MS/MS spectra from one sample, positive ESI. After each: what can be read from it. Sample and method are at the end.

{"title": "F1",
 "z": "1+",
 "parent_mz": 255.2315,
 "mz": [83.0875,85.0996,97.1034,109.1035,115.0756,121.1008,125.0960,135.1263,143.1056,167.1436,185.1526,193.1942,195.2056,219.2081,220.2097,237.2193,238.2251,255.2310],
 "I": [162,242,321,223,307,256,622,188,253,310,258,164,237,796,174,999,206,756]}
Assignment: The ion is C16H31O2+. RT 429 s.
Peaks: 83.0875: C6H11+ loss of C10H20O2; 85.0996: C6H13+ loss of C10H18O2; 115.0756: C6H11O2+ loss of C10H20; 121.1008: C9H13+ loss of C7H18O2; 125.0960: C8H13O+ loss of C8H18O; 143.1056: C8H15O2+ loss of C8H16; 167.1436: C11H19O+ loss of C5H12O; 185.1526: C11H21O2+ loss of C5H10; 193.1942: C14H25+ loss of C2H6O2; 237.2193: C16H29O+ loss of H2O; 255.2310: precursor

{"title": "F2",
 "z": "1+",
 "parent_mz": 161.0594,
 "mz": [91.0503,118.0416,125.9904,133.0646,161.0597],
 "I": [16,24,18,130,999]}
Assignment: C10H9O2+; most likely C10H8O2 as [M+H]+. No structure assigned. RT 431 s.
Ranked candidates: 4-Methylcoumarin, Cc1cc(=O)oc2ccccc12 as [M+H]+ (37%); 3-Methoxycinnamic acid, COc1cccc(C=CC(=O)O)c1 as [M+H-H2O]+ (3%); something else (60%)
Peaks: 133.0646: C9H9O+ loss of CO; 161.0597: precursor

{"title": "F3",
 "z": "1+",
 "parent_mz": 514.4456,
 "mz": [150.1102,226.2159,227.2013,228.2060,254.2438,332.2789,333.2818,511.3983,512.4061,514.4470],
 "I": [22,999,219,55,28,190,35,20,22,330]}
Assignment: C30H60NO5+; most likely C30H59NO5 as [M+H]+. No structure assigned. Likely class: Fatty Acyls. RT 516 s.
Ranked candidates for C30H59NO5 [M+H]+: CCCCCCCCCCCC(=O)NCCOCCOCCOC(=O)CCCCCCCCCCC (in silico) (16%); something else (84%)
Peaks: 226.2159: C14H28NO+; 227.2013: C14H27O2+; 332.2789: C18H38NO4+ loss of C12H22O; 514.4470: precursor

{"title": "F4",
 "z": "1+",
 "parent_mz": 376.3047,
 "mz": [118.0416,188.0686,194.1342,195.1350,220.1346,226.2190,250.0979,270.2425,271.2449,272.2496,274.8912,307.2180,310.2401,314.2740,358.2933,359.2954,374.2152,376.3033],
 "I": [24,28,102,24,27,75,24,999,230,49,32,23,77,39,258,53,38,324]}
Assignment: C20H42NO5+; most likely C20H41NO5 as [M+H]+. No structure assigned. RT 320 s.
Peaks: 226.2190: C14H28NO+ loss of C6H14O4; 270.2425: C16H32NO2+ loss of C4H10O3; 310.2401: C18H32NO3+ loss of C2H10O2; 358.2933: C20H40NO4+ loss of H2O; 376.3033: precursor

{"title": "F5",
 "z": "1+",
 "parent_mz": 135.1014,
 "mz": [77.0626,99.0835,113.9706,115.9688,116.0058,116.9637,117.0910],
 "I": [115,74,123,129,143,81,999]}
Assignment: The ion is C6H15O3+. RT 196 s.
Ranked candidates for C6H14O3 [M+H]+: 1,1'-oxydi-2-propanol, CC(O)COCC(C)O (8%); 1-methoxy-3-methylbutane-2,3-diol, COCC(O)C(C)(C)O (in silico) (5%); 3-methylpentane-1,2,4-triol, CC(O)C(C)C(O)CO (4%); something else (83%)
Peaks: 117.0910: C6H13O2+ loss of H2O

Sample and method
Source: Homo sapiens
Mass spectrometer: maXis
Sample metadata: material: facial skin swab; method: C18 reverse phase, ESI positive, maXis; extract: ethanol-water 1:1; clinical group: healthy
Study: Shiseido skin samples
